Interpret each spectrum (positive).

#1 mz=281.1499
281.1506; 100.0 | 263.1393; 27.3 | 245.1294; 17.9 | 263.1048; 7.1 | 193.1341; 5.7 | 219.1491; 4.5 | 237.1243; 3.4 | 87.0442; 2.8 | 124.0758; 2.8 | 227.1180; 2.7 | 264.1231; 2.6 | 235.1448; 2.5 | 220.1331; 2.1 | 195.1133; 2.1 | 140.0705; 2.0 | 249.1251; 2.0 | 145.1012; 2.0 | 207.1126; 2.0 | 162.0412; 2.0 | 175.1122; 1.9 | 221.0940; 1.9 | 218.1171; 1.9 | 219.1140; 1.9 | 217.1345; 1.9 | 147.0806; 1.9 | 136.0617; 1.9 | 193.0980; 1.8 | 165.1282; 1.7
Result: Composition C14H21N2O4+; not identified further. It comes off at 151 s.
Peak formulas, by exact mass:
- 87.0442 = C4H7O2+
- 124.0758 = C7H10NO+
- 140.0705 = C7H10NO2+
- 145.1012 = C11H13+
- 147.0806 = C10H11O+
- 165.1282 = C11H17O+
- 175.1122 = C12H15O+
- 193.0980 = C10H13N2O2+ (C4H8O2 lost)
- 193.1341 = C11H17N2O+ (C3H4O3 lost)
- 195.1133 = C10H15N2O2+ (C4H6O2 lost)
- 207.1126 = C11H15N2O2+ (C3H6O2 lost)
- 217.1345 = C13H17N2O+ (CH2O2 + H2O lost)
- 218.1171 = C13H16NO2+ (CH5NO2 lost)
- 219.1491 = C13H19N2O+ (CH2O3 lost)
- 220.1331 = C13H18NO2+ (CH3NO2 lost)
- 227.1180 = C14H15N2O+ (3 H2O lost)
- 235.1448 = C13H19N2O2+ (CH2O2 lost)
- 237.1243 = C12H17N2O3+ (C2H4O lost)
- 245.1294 = C14H17N2O2+ (2 H2O lost)
- 263.1393 = C14H19N2O3+ (H2O lost)
- 264.1231 = C14H18NO4+ (NH3 lost)
- 281.1506 = C14H21N2O4+ precursor

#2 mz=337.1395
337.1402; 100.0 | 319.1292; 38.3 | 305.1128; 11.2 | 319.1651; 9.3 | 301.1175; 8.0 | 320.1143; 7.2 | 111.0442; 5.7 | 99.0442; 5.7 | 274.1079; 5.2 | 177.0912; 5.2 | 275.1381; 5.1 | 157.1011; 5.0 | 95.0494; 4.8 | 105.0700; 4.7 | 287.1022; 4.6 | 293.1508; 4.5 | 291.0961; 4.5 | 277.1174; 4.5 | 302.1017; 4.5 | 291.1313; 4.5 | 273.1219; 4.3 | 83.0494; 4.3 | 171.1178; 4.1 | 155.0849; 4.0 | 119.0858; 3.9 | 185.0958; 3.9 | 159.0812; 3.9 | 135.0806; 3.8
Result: Composition C16H21N2O6+; not identified further. It comes off at 156 s.
Peak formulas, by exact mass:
- 83.0494 = C5H7O+
- 95.0494 = C6H7O+
- 99.0442 = C5H7O2+
- 105.0700 = C8H9+
- 111.0442 = C6H7O2+
- 119.0858 = C9H11+
- 135.0806 = C9H11O+
- 155.0849 = C12H11+
- 157.1011 = C12H13+
- 159.0812 = C11H11O+
- 171.1178 = C13H15+
- 177.0912 = C11H13O2+
- 185.0958 = C13H13O+
- 274.1079 = C15H16NO4+ (CH5NO2 lost)
- 287.1022 = C15H15N2O4+ (CH6O2 lost)
- 293.1508 = C15H21N2O4+ (CO2 lost)
- 302.1017 = C16H16NO5+ (H2O + NH3 lost)
- 305.1128 = C15H17N2O5+ (CH4O lost)
- 319.1292 = C16H19N2O5+ (H2O lost)
- 337.1402 = C16H21N2O6+ precursor

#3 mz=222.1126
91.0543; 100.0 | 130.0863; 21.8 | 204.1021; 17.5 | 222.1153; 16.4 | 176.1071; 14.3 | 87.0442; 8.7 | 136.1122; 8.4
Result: Composition C12H16NO3+; not identified further. It comes off at 153 s.
Peak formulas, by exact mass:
- 87.0442 = C4H7O2+
- 91.0543 = C7H7+
- 130.0863 = C6H12NO2+ (C6H4O lost)
- 136.1122 = C9H14N+ (C3H2O3 lost)
- 176.1071 = C11H14NO+ (CH2O2 lost)
- 204.1021 = C12H14NO2+ (H2O lost)
- 222.1153 = C12H16NO3+ precursor

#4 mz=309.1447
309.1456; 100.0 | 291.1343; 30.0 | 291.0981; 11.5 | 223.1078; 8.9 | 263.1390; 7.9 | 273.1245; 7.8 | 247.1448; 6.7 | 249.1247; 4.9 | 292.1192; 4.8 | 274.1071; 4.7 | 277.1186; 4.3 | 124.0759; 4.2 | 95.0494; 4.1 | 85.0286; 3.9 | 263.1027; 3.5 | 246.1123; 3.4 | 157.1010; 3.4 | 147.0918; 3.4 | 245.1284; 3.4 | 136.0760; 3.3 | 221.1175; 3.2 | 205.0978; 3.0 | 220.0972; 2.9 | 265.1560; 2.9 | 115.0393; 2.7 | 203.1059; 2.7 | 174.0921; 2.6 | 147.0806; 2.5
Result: Composition C15H21N2O5+; not identified further. It comes off at 153 s.
Peak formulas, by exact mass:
- 85.0286 = C4H5O2+
- 95.0494 = C6H7O+
- 115.0393 = C5H7O3+
- 124.0759 = C7H10NO+
- 136.0760 = C8H10NO+
- 147.0806 = C10H11O+
- 147.0918 = C9H11N2+
- 157.1010 = C12H13+
- 174.0921 = C11H12NO+
- 203.1059 = C13H15O2+
- 205.0978 = C11H13N2O2+
- 220.0972 = C12H14NO3+ (C3H7NO2 lost)
- 221.1175 = C13H17O3+ (C2H4N2O2 lost)
- 223.1078 = C11H15N2O3+ (C4H6O2 lost)
- 245.1284 = C14H17N2O2+ (CH2O2 + H2O lost)
- 246.1123 = C14H16NO3+ (CH5NO2 lost)
- 247.1448 = C14H19N2O2+ (CH2O3 lost)
- 263.1027 = C13H15N2O4+ (C2H6O lost)
- 263.1390 = C14H19N2O3+ (CH2O2 lost)
- 273.1245 = C15H17N2O3+ (2 H2O lost)
- 274.1071 = C15H16NO4+ (H2O + NH3 lost)
- 277.1186 = C14H17N2O4+ (CH4O lost)
- 291.1343 = C15H19N2O4+ (H2O lost)
- 309.1456 = C15H21N2O5+ precursor

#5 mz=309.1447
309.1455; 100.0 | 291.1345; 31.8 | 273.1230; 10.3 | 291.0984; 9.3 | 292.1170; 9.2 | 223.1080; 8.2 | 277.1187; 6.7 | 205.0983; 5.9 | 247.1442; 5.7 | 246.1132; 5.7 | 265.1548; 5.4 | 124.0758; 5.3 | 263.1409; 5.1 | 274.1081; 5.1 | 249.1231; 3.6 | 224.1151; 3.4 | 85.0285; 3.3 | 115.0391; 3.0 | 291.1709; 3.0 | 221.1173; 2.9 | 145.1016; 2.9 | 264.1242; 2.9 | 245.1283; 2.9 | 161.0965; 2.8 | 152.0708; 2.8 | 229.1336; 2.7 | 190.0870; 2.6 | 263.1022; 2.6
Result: Composition C15H21N2O5+; not identified further. It comes off at 165 s.
Peak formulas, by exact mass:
- 85.0285 = C4H5O2+
- 115.0391 = C5H7O3+
- 124.0758 = C7H10NO+
- 145.1016 = C11H13+
- 152.0708 = C8H10NO2+
- 161.0965 = C11H13O+
- 190.0870 = C11H12NO2+
- 205.0983 = C11H13N2O2+
- 221.1173 = C13H17O3+ (C2H4N2O2 lost)
- 223.1080 = C11H15N2O3+ (C4H6O2 lost)
- 224.1151 = C11H16N2O3+•
- 229.1336 = C14H17N2O+ (CH4O4 lost)
- 245.1283 = C14H17N2O2+ (CH2O2 + H2O lost)
- 246.1132 = C14H16NO3+ (CH5NO2 lost)
- 247.1442 = C14H19N2O2+ (CH2O3 lost)
- 249.1231 = C13H17N2O3+ (C2H4O2 lost)
- 263.1022 = C13H15N2O4+ (C2H6O lost)
- 264.1242 = C14H18NO4+ (CH3NO lost)
- 265.1548 = C14H21N2O3+ (CO2 lost)
- 273.1230 = C15H17N2O3+ (2 H2O lost)
- 274.1081 = C15H16NO4+ (H2O + NH3 lost)
- 277.1187 = C14H17N2O4+ (CH4O lost)
- 291.1345 = C15H19N2O4+ (H2O lost)
- 309.1455 = C15H21N2O5+ precursor

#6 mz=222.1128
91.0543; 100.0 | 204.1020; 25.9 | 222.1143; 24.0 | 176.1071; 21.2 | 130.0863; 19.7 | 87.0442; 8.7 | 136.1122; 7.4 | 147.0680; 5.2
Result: Composition C12H16NO3+; not identified further. It comes off at 147 s.
Peak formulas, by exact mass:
- 87.0442 = C4H7O2+
- 91.0543 = C7H7+
- 130.0863 = C6H12NO2+ (C6H4O lost)
- 136.1122 = C9H14N+ (C3H2O3 lost)
- 176.1071 = C11H14NO+ (CH2O2 lost)
- 204.1020 = C12H14NO2+ (H2O lost)
- 222.1143 = C12H16NO3+ precursor

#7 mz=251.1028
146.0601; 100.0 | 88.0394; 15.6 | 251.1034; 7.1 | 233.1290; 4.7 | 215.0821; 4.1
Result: Likely formula C12H14N2O4 ([M+H]+, ion C12H15N2O4+). It comes off at 150 s.
Candidates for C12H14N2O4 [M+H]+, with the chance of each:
- 10% COC(=O)C(N)CC1(O)C(=O)Nc2ccccc21 (in silico)
- 90% other
Peak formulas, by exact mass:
- 88.0394 = C3H6NO2+
- 146.0601 = C9H8NO+
- 215.0821 = C12H11N2O2+ (2 H2O lost)
- 251.1034 = C12H15N2O4+ precursor

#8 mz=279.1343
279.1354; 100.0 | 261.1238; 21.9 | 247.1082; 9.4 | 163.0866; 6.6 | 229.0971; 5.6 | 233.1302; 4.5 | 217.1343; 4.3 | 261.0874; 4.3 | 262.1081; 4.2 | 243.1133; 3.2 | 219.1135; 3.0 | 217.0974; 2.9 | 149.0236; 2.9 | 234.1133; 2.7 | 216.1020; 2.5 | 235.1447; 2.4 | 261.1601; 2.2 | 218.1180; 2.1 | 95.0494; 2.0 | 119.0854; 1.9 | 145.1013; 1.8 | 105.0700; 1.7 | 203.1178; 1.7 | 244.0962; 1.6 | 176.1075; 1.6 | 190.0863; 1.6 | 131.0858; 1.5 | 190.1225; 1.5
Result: Composition C14H19N2O4+; not identified further. It comes off at 158 s.
Peak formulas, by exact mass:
- 95.0494 = C6H7O+
- 105.0700 = C8H9+
- 119.0854 = C9H11+
- 131.0858 = C10H11+
- 145.1013 = C11H13+
- 149.0236 = C8H5O3+
- 163.0866 = C9H11N2O+
- 176.1075 = C11H14NO+
- 190.0863 = C11H12NO2+ (C3H7NO2 lost)
- 190.1225 = C12H16NO+ (C2H3NO3 lost)
- 203.1178 = C12H15N2O+ (C2H4O3 lost)
- 216.1020 = C13H14NO2+ (CH5NO2 lost)
- 217.0974 = C12H13N2O2+ (C2H6O2 lost)
- 217.1343 = C13H17N2O+ (CH2O3 lost)
- 218.1180 = C13H16NO2+ (CH3NO2 lost)
- 219.1135 = C12H15N2O2+ (C2H4O2 lost)
- 229.0971 = C13H13N2O2+ (CH6O2 lost)
- 234.1133 = C13H16NO3+ (CH3NO lost)
- 235.1447 = C13H19N2O2+ (CO2 lost)
- 243.1133 = C14H15N2O2+ (2 H2O lost)
- 244.0962 = C14H14NO3+ (H2O + NH3 lost)
- 247.1082 = C13H15N2O3+ (CH4O lost)
- 261.1238 = C14H17N2O3+ (H2O lost)
- 262.1081 = C14H16NO4+ (NH3 lost)
- 279.1354 = C14H19N2O4+ precursor

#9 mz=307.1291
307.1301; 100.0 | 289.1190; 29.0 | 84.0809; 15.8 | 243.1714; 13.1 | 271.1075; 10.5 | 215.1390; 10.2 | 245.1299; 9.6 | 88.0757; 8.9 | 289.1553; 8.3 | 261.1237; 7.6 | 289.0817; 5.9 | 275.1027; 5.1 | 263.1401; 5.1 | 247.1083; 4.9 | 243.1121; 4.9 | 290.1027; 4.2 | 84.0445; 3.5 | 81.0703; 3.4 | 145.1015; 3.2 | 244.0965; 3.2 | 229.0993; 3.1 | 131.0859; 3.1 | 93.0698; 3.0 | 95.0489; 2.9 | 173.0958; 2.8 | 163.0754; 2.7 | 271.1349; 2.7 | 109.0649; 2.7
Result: Composition C15H19N2O5+; not identified further. It comes off at 155 s.
Peak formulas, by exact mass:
- 81.0703 = C6H9+
- 84.0445 = C4H6NO+
- 84.0809 = C5H10N+
- 88.0757 = C4H10NO+
- 93.0698 = C7H9+
- 95.0489 = C6H7O+
- 109.0649 = C7H9O+
- 131.0859 = C10H11+
- 145.1015 = C11H13+
- 163.0754 = C10H11O2+
- 173.0958 = C12H13O+
- 243.1121 = C14H15N2O2+ (CH2O2 + H2O lost)
- 244.0965 = C14H14NO3+ (CH5NO2 lost)
- 247.1083 = C13H15N2O3+ (C2H4O2 lost)
- 261.1237 = C14H17N2O3+ (CH2O2 lost)
- 263.1401 = C14H19N2O3+ (CO2 lost)
- 271.1075 = C15H15N2O3+ (2 H2O lost)
- 275.1027 = C14H15N2O4+ (CH4O lost)
- 289.1190 = C15H17N2O4+ (H2O lost)
- 290.1027 = C15H16NO5+ (NH3 lost)
- 307.1301 = C15H19N2O5+ precursor

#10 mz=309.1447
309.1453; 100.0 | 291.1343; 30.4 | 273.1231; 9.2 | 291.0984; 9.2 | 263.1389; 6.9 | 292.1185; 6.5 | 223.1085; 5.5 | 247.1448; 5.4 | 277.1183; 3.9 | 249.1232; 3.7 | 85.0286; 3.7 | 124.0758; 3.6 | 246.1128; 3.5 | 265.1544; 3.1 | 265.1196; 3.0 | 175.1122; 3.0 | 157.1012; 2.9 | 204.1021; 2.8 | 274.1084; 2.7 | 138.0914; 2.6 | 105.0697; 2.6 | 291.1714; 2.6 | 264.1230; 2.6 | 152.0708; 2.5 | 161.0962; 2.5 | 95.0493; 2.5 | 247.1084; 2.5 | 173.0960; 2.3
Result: Composition C15H21N2O5+; not identified further. It comes off at 159 s.
Peak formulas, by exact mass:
- 85.0286 = C4H5O2+
- 95.0493 = C6H7O+
- 105.0697 = C8H9+
- 124.0758 = C7H10NO+
- 138.0914 = C8H12NO+
- 152.0708 = C8H10NO2+
- 157.1012 = C12H13+
- 161.0962 = C11H13O+
- 173.0960 = C12H13O+
- 175.1122 = C12H15O+
- 204.1021 = C12H14NO2+
- 223.1085 = C11H15N2O3+ (C4H6O2 lost)
- 246.1128 = C14H16NO3+ (CH5NO2 lost)
- 247.1084 = C13H15N2O3+ (C2H6O2 lost)
- 247.1448 = C14H19N2O2+ (CH2O3 lost)
- 249.1232 = C13H17N2O3+ (C2H4O2 lost)
- 263.1389 = C14H19N2O3+ (CH2O2 lost)
- 264.1230 = C14H18NO4+ (CH3NO lost)
- 265.1544 = C14H21N2O3+ (CO2 lost)
- 273.1231 = C15H17N2O3+ (2 H2O lost)
- 274.1084 = C15H16NO4+ (H2O + NH3 lost)
- 277.1183 = C14H17N2O4+ (CH4O lost)
- 291.1343 = C15H19N2O4+ (H2O lost)
- 292.1185 = C15H18NO5+ (NH3 lost)
- 309.1453 = C15H21N2O5+ precursor

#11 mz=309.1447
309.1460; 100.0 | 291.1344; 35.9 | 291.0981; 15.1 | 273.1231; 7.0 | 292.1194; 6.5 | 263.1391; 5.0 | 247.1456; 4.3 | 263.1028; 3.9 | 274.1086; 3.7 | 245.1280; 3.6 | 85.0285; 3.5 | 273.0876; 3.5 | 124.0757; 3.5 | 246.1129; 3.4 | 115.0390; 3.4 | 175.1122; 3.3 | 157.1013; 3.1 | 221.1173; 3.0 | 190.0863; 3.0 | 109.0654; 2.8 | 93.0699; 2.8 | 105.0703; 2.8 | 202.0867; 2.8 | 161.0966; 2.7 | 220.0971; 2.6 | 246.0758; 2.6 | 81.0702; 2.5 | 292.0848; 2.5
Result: Composition C15H21N2O5+; not identified further. It comes off at 146 s.
Peak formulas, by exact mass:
- 81.0702 = C6H9+
- 85.0285 = C4H5O2+
- 93.0699 = C7H9+
- 105.0703 = C8H9+
- 109.0654 = C7H9O+
- 115.0390 = C5H7O3+
- 124.0757 = C7H10NO+
- 157.1013 = C12H13+
- 161.0966 = C11H13O+
- 175.1122 = C12H15O+
- 190.0863 = C11H12NO2+
- 202.0867 = C12H12NO2+
- 220.0971 = C12H14NO3+ (C3H7NO2 lost)
- 221.1173 = C13H17O3+ (C2H4N2O2 lost)
- 245.1280 = C14H17N2O2+ (CH2O2 + H2O lost)
- 246.0758 = C13H12NO4+ (C2H9NO lost)
- 246.1129 = C14H16NO3+ (CH5NO2 lost)
- 263.1028 = C13H15N2O4+ (C2H6O lost)
- 263.1391 = C14H19N2O3+ (CH2O2 lost)
- 273.1231 = C15H17N2O3+ (2 H2O lost)
- 274.1086 = C15H16NO4+ (H2O + NH3 lost)
- 291.1344 = C15H19N2O4+ (H2O lost)
- 309.1460 = C15H21N2O5+ precursor

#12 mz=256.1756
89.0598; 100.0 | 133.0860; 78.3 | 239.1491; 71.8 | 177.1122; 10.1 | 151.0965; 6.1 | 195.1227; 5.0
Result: pentaethylene glycol, OCCOCCOCCOCCOCCO; C10H22O6, [M+NH4]+. No standard was run. It comes off at 142 s.
Candidates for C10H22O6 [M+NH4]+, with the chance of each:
- 91% pentaethylene glycol, OCCOCCOCCOCCOCCO
- 9% other
Peak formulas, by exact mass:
- 89.0598 = C4H9O2+ (*CCOCCO)
- 133.0860 = C6H13O3+ (*CCOCCOCCO)
- 151.0965 = C6H15O4+ (*OCCOCCOCCO)
- 177.1122 = C8H17O4+ (*CCOCCOCCOCCO)
- 195.1227 = C8H19O5+ (*OCCOCCOCCOCCO)
- 239.1491 = C10H23O6+ (NH3 lost)

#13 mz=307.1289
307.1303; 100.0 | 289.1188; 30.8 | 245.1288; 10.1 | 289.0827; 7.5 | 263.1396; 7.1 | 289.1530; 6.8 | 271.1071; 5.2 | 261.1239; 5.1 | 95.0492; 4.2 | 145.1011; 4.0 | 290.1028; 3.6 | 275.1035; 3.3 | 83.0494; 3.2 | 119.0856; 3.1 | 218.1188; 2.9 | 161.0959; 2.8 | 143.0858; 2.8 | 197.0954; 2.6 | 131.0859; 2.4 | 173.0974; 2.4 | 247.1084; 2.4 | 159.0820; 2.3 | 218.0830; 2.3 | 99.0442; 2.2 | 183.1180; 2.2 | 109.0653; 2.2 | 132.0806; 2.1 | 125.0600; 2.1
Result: Composition C15H19N2O5+; not identified further. It comes off at 145 s.
Peak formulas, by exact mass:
- 83.0494 = C5H7O+
- 95.0492 = C6H7O+
- 99.0442 = C5H7O2+
- 109.0653 = C7H9O+
- 119.0856 = C9H11+
- 125.0600 = C7H9O2+
- 131.0859 = C10H11+
- 132.0806 = C9H10N+
- 143.0858 = C11H11+
- 145.1011 = C11H13+
- 161.0959 = C11H13O+
- 197.0954 = C14H13O+
- 245.1288 = C14H17N2O2+ (CH2O3 lost)
- 247.1084 = C13H15N2O3+ (C2H4O2 lost)
- 261.1239 = C14H17N2O3+ (CH2O2 lost)
- 263.1396 = C14H19N2O3+ (CO2 lost)
- 271.1071 = C15H15N2O3+ (2 H2O lost)
- 275.1035 = C14H15N2O4+ (CH4O lost)
- 289.1188 = C15H17N2O4+ (H2O lost)
- 290.1028 = C15H16NO5+ (NH3 lost)
- 307.1303 = C15H19N2O5+ precursor

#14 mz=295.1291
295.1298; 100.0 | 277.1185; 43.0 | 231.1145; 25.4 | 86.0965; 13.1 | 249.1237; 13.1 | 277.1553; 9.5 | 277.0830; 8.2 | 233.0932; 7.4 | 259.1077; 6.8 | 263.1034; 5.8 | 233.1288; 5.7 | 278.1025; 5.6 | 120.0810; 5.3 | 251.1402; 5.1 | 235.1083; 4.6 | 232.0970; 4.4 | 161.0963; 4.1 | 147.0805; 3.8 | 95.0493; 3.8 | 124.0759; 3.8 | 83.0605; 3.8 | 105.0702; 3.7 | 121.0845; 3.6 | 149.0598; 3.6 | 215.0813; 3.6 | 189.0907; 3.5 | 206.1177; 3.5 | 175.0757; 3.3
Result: Composition C14H19N2O5+; not identified further. It comes off at 157 s.
Peak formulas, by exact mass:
- 83.0605 = C4H7N2+
- 86.0965 = C5H12N+
- 95.0493 = C6H7O+
- 105.0702 = C8H9+
- 120.0810 = C8H10N+
- 124.0759 = C7H10NO+
- 147.0805 = C10H11O+
- 149.0598 = C9H9O2+
- 161.0963 = C11H13O+
- 175.0757 = C11H11O2+
- 189.0907 = C12H13O2+
- 206.1177 = C12H16NO2+ (C2H3NO3 lost)
- 215.0813 = C12H11N2O2+ (C2H8O3 lost)
- 232.0970 = C13H14NO3+ (CH5NO2 lost)
- 233.0932 = C12H13N2O3+ (C2H6O2 lost)
- 233.1288 = C13H17N2O2+ (CH2O3 lost)
- 235.1083 = C12H15N2O3+ (C2H4O2 lost)
- 249.1237 = C13H17N2O3+ (CH2O2 lost)
- 251.1402 = C13H19N2O3+ (CO2 lost)
- 259.1077 = C14H15N2O3+ (2 H2O lost)
- 263.1034 = C13H15N2O4+ (CH4O lost)
- 277.1185 = C14H17N2O4+ (H2O lost)
- 278.1025 = C14H16NO5+ (NH3 lost)
- 295.1298 = C14H19N2O5+ precursor

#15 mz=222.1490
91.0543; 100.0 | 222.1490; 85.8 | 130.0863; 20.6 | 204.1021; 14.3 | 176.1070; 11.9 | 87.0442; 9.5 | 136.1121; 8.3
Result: Composition C13H20NO2+; not identified further. It comes off at 150 s.
Peak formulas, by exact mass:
- 87.0442 = C4H7O2+
- 91.0543 = C7H7+
- 130.0863 = C6H12NO2+ (C7H8 lost)
- 136.1121 = C9H14N+ (C4H6O2 lost)
- 176.1070 = C11H14NO+ (C2H6O lost)
- 222.1490 = C13H20NO2+ precursor

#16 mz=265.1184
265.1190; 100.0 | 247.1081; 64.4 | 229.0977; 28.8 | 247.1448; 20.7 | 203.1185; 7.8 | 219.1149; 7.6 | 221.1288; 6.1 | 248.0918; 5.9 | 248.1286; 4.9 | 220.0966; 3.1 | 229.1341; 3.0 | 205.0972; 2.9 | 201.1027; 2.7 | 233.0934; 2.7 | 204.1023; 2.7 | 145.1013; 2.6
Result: Composition C13H17N2O4+; not identified further. It comes off at 162 s.
Peak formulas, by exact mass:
- 145.1013 = C11H13+
- 201.1027 = C12H13N2O+ (CH2O2 + H2O lost)
- 203.1185 = C12H15N2O+ (CH2O3 lost)
- 204.1023 = C12H14NO2+ (CH3NO2 lost)
- 205.0972 = C11H13N2O2+ (C2H4O2 lost)
- 220.0966 = C12H14NO3+ (CH3NO lost)
- 221.1288 = C12H17N2O2+ (CO2 lost)
- 229.0977 = C13H13N2O2+ (2 H2O lost)
- 247.1081 = C13H15N2O3+ (H2O lost)
- 248.0918 = C13H14NO4+ (NH3 lost)
- 265.1190 = C13H17N2O4+ precursor

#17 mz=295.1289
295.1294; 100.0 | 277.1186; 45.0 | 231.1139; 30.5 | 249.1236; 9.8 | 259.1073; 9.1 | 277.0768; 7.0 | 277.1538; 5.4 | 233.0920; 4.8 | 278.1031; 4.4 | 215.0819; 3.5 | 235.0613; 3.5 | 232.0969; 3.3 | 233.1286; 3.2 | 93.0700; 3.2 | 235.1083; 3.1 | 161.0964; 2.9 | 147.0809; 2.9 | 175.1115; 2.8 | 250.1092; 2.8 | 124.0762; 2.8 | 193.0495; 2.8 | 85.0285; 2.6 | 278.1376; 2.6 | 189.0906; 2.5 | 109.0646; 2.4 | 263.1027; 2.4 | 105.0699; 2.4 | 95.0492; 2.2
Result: Composition C14H19N2O5+; not identified further. It comes off at 144 s.
Peak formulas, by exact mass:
- 85.0285 = C4H5O2+
- 93.0700 = C7H9+
- 95.0492 = C6H7O+
- 105.0699 = C8H9+
- 109.0646 = C7H9O+
- 124.0762 = C7H10NO+
- 147.0809 = C10H11O+
- 161.0964 = C11H13O+
- 175.1115 = C12H15O+
- 189.0906 = C12H13O2+
- 193.0495 = C10H9O4+
- 215.0819 = C12H11N2O2+ (C2H8O3 lost)
- 231.1139 = C13H15N2O2+ (CH2O2 + H2O lost)
- 232.0969 = C13H14NO3+ (CH5NO2 lost)
- 233.0920 = C12H13N2O3+ (C2H6O2 lost)
- 233.1286 = C13H17N2O2+ (CH2O3 lost)
- 235.1083 = C12H15N2O3+ (C2H4O2 lost)
- 249.1236 = C13H17N2O3+ (CH2O2 lost)
- 259.1073 = C14H15N2O3+ (2 H2O lost)
- 263.1027 = C13H15N2O4+ (CH4O lost)
- 277.1186 = C14H17N2O4+ (H2O lost)
- 278.1031 = C14H16NO5+ (NH3 lost)
- 295.1294 = C14H19N2O5+ precursor

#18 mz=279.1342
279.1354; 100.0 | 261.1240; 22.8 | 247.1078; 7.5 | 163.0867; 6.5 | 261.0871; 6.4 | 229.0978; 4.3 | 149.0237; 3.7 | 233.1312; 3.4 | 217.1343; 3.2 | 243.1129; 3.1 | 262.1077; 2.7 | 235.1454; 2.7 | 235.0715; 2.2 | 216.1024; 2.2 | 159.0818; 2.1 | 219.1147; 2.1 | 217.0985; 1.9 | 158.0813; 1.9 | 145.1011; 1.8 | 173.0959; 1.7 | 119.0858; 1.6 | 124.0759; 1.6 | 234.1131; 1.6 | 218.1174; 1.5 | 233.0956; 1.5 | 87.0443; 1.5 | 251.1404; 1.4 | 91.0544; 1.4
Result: Composition C14H19N2O4+; not identified further. It comes off at 152 s.
Peak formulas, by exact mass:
- 87.0443 = C4H7O2+
- 91.0544 = C7H7+
- 119.0858 = C9H11+
- 124.0759 = C7H10NO+
- 145.1011 = C11H13+
- 149.0237 = C8H5O3+
- 158.0813 = C7H12NO3+
- 163.0867 = C9H11N2O+
- 173.0959 = C12H13O+
- 216.1024 = C13H14NO2+ (CH5NO2 lost)
- 217.1343 = C13H17N2O+ (CH2O3 lost)
- 218.1174 = C13H16NO2+ (CH3NO2 lost)
- 229.0978 = C13H13N2O2+ (CH6O2 lost)
- 234.1131 = C13H16NO3+ (CH3NO lost)
- 235.0715 = C11H11N2O4+ (C3H8 lost)
- 243.1129 = C14H15N2O2+ (2 H2O lost)
- 247.1078 = C13H15N2O3+ (CH4O lost)
- 261.1240 = C14H17N2O3+ (H2O lost)
- 262.1077 = C14H16NO4+ (NH3 lost)
- 279.1354 = C14H19N2O4+ precursor

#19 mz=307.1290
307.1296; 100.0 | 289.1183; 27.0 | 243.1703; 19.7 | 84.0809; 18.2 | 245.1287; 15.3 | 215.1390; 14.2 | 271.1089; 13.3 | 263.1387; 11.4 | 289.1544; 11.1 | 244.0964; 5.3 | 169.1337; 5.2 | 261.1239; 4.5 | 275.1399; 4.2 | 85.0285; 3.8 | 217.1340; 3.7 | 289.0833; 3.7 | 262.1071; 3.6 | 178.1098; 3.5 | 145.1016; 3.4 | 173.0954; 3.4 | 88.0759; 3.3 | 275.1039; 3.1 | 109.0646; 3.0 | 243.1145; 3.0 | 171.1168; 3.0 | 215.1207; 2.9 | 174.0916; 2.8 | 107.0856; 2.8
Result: Composition C15H19N2O5+; not identified further. It comes off at 161 s.
Peak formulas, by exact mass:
- 84.0809 = C5H10N+
- 85.0285 = C4H5O2+
- 88.0759 = C4H10NO+
- 107.0856 = C8H11+
- 109.0646 = C7H9O+
- 145.1016 = C11H13+
- 171.1168 = C13H15+
- 173.0954 = C12H13O+
- 174.0916 = C11H12NO+
- 178.1098 = C10H14N2O+•
- 217.1340 = C13H17N2O+ (C2H2O4 lost)
- 244.0964 = C14H14NO3+ (CH5NO2 lost)
- 245.1287 = C14H17N2O2+ (CH2O3 lost)
- 261.1239 = C14H17N2O3+ (CH2O2 lost)
- 262.1071 = C14H16NO4+ (CH3NO lost)
- 263.1387 = C14H19N2O3+ (CO2 lost)
- 271.1089 = C15H15N2O3+ (2 H2O lost)
- 289.1183 = C15H17N2O4+ (H2O lost)
- 307.1296 = C15H19N2O5+ precursor

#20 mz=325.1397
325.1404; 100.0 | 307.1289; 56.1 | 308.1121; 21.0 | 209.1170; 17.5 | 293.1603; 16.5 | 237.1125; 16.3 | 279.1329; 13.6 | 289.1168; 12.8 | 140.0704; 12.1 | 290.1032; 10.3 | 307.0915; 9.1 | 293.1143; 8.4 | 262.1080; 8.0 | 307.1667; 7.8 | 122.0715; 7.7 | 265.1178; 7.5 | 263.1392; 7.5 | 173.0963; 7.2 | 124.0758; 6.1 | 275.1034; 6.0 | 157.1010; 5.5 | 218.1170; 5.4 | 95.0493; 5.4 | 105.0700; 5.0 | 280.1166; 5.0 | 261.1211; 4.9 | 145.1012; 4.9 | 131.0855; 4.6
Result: Composition C15H21N2O6+; not identified further. It comes off at 160 s.
Peak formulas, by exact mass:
- 95.0493 = C6H7O+
- 105.0700 = C8H9+
- 124.0758 = C7H10NO+
- 131.0855 = C10H11+
- 140.0704 = C7H10NO2+
- 145.1012 = C11H13+
- 157.1010 = C12H13+
- 173.0963 = C12H13O+
- 209.1170 = C12H17O3+
- 218.1170 = C13H16NO2+
- 237.1125 = C13H17O4+ (C2H4N2O2 lost)
- 262.1080 = C14H16NO4+ (CH5NO2 lost)
- 263.1392 = C14H19N2O3+ (CH2O3 lost)
- 265.1178 = C13H17N2O4+ (C2H4O2 lost)
- 275.1034 = C14H15N2O4+ (CH6O2 lost)
- 290.1032 = C15H16NO5+ (H2O + NH3 lost)
- 293.1143 = C14H17N2O5+ (CH4O lost)
- 307.1289 = C15H19N2O5+ (H2O lost)
- 325.1404 = C15H21N2O6+ precursor

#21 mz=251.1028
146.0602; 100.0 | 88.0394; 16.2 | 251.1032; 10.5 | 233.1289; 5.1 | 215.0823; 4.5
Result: Likely formula C12H14N2O4 ([M+H]+, ion C12H15N2O4+). It comes off at 143 s.
Candidates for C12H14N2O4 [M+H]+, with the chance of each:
- 10% COC(=O)C(N)CC1(O)C(=O)Nc2ccccc21 (in silico)
- 90% other
Peak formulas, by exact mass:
- 88.0394 = C3H6NO2+
- 146.0602 = C9H8NO+
- 215.0823 = C12H11N2O2+ (2 H2O lost)
- 251.1032 = C12H15N2O4+ precursor

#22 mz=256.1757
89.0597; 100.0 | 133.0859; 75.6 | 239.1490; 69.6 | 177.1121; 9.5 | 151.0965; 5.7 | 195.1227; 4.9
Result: pentaethylene glycol, OCCOCCOCCOCCOCCO; C10H22O6, [M+NH4]+. No standard was run. It comes off at 148 s.
Candidates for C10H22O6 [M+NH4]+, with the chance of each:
- 91% pentaethylene glycol, OCCOCCOCCOCCOCCO
- 9% other
Peak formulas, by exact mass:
- 89.0597 = C4H9O2+ (*CCOCCO)
- 133.0859 = C6H13O3+ (*CCOCCOCCO)
- 151.0965 = C6H15O4+ (*OCCOCCOCCO)
- 177.1121 = C8H17O4+ (*CCOCCOCCOCCO)
- 195.1227 = C8H19O5+ (*OCCOCCOCCOCCO)
- 239.1490 = C10H23O6+ (NH3 lost)

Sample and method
Source given for the study: environmental samples
MS platform: Q Exactive
Material: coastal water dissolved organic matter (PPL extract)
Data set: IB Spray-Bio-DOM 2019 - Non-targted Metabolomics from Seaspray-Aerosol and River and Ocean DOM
